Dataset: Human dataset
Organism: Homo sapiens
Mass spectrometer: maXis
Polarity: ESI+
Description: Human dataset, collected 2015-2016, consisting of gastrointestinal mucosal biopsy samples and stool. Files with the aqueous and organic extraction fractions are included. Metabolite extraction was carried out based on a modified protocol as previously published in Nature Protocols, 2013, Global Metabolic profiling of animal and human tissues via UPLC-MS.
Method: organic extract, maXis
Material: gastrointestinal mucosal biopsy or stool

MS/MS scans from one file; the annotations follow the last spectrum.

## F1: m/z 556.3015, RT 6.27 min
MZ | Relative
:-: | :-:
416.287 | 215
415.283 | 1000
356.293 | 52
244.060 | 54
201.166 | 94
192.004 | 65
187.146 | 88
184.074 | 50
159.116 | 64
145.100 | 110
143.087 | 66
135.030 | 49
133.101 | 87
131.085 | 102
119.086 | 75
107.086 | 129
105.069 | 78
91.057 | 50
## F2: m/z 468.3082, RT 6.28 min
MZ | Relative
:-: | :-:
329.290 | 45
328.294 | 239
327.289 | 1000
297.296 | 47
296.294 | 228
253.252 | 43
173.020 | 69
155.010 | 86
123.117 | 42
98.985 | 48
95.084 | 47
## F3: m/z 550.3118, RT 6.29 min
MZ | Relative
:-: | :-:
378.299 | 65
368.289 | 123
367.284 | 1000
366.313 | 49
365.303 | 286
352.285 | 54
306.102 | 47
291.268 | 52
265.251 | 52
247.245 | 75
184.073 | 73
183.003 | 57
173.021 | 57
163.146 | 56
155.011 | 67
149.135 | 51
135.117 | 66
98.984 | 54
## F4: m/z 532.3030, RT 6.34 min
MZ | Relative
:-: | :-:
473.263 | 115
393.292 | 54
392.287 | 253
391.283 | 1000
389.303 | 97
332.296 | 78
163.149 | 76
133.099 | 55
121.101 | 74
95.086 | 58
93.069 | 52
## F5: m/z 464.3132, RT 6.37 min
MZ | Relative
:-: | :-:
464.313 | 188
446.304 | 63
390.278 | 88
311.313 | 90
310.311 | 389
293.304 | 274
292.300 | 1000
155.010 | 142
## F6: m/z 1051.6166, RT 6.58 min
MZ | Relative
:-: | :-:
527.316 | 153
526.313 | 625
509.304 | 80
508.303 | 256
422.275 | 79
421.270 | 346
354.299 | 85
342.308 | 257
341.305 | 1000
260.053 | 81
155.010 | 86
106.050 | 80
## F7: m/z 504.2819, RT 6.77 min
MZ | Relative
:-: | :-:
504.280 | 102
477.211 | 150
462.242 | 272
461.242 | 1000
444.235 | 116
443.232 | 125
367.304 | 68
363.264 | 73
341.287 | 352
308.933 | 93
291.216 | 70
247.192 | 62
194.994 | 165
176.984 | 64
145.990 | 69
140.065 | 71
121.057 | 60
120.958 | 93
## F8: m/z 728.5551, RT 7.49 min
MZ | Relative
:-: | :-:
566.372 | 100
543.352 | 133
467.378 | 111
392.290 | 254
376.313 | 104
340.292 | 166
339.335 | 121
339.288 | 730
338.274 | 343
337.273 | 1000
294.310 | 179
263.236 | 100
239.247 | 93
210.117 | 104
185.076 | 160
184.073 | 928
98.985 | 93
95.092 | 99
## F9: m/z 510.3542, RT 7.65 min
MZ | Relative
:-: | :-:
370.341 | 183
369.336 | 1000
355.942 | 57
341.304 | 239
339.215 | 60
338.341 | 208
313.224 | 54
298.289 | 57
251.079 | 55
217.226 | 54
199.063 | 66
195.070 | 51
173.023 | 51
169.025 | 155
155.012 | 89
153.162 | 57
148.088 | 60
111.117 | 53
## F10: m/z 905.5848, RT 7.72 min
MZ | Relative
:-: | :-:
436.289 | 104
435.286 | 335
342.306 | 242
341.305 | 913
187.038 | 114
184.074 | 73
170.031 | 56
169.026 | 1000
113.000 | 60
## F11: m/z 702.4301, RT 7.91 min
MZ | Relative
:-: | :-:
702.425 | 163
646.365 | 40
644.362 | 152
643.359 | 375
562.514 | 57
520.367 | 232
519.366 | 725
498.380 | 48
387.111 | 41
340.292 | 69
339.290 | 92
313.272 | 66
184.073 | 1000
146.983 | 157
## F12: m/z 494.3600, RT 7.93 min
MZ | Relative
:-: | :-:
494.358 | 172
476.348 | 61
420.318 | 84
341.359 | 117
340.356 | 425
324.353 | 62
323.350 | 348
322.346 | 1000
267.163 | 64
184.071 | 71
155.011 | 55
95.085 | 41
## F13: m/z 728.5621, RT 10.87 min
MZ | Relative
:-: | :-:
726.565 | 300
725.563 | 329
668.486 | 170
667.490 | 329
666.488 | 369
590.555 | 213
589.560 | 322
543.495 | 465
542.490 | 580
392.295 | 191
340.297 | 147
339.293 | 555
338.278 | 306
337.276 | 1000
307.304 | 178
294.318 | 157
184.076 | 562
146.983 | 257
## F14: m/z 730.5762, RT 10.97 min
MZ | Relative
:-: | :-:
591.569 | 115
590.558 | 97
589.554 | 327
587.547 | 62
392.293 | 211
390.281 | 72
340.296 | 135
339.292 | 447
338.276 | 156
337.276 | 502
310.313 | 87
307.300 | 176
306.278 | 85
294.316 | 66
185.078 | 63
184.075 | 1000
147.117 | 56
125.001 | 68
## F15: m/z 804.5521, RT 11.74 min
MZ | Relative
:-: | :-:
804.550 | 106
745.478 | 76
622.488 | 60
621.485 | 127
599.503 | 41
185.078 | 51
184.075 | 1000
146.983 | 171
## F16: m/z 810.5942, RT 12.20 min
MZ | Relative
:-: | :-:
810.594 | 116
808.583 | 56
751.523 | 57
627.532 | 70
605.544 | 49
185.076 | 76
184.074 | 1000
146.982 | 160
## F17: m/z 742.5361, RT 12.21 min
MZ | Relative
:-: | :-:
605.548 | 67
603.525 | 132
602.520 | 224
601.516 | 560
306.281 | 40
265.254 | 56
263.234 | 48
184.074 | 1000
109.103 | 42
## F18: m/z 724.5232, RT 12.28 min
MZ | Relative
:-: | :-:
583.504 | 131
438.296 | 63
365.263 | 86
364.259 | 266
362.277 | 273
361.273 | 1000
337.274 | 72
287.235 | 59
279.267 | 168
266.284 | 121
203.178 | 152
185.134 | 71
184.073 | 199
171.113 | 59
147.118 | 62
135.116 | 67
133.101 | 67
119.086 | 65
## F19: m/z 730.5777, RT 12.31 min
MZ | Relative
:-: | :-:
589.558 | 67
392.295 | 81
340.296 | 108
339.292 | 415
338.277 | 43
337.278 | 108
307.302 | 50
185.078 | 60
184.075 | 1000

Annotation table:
F1 (556.3015): Ion formula C28H47NO8P+; adduct and structure open. Likely class: Glycerophospholipids.
F2 (468.3082): lysophosphatidylethanolamine; LPE 17:0; C22H46NO7P; [M+H]+.
F3 (550.3118): Ion formula C26H49NO9P+; adduct and structure open. Likely class: Glycerophospholipids. (p = 0.97)
F4 (532.3030): Ion formula C26H47NO8P+; adduct and structure open. Likely class: Glycerophospholipids.
F5 (464.3132): C23H46NO6P, seen as [M+H]+: LPE O-18:2. Belongs to ether lysophosphatidylethanolamine.
F6 (1051.6166): Ion formula C48H97N2O18P2+; adduct and structure open. Likely class: Glycerophospholipids.
F7 (504.2819): No annotation.
F8 (728.5551): Ion formula C41H79NO7P+; adduct and structure open. Likely class: Glycerophospholipids. (p = 0.91)
F9 (510.3542): [M+H]+ of LPE 20:0, C25H52NO7P (rule-based lipid annotation).
F10 (905.5848): Ion formula C44H91O14P2+; adduct and structure open.
F11 (702.4301): Ion formula C34H66NNaO10P+; adduct and structure open. Likely class: Glycerophospholipids.
F12 (494.3600): Lipid LPE O-20:1 (C25H52NO6P, [M+H]+); chains and positions are not fixed. (p = 0.94)
F13 (728.5621): Ion formula C41H79NO7P+; adduct and structure open. Likely class: Glycerophospholipids.
F14 (730.5762): Ion formula C41H81NO7P+; adduct and structure open. Likely class: Glycerophospholipids.
F15 (804.5521): Lipid PC 38:7 (C46H78NO8P, [M+H]+); chains and positions are not fixed. (p = 0.94)
F16 (810.5942): Ion formula C44H86NNaO8P+; adduct and structure open. Likely class: Glycerophospholipids.
F17 (742.5361): Ion formula C41H77NO8P+; adduct and structure open. Likely class: Glycerophospholipids.
F18 (724.5232): Ion formula C41H75NO7P+; adduct and structure open. Likely class: Glycerophospholipids.
F19 (730.5777): Ion formula C41H81NO7P+; adduct and structure open. Likely class: Glycerophospholipids.
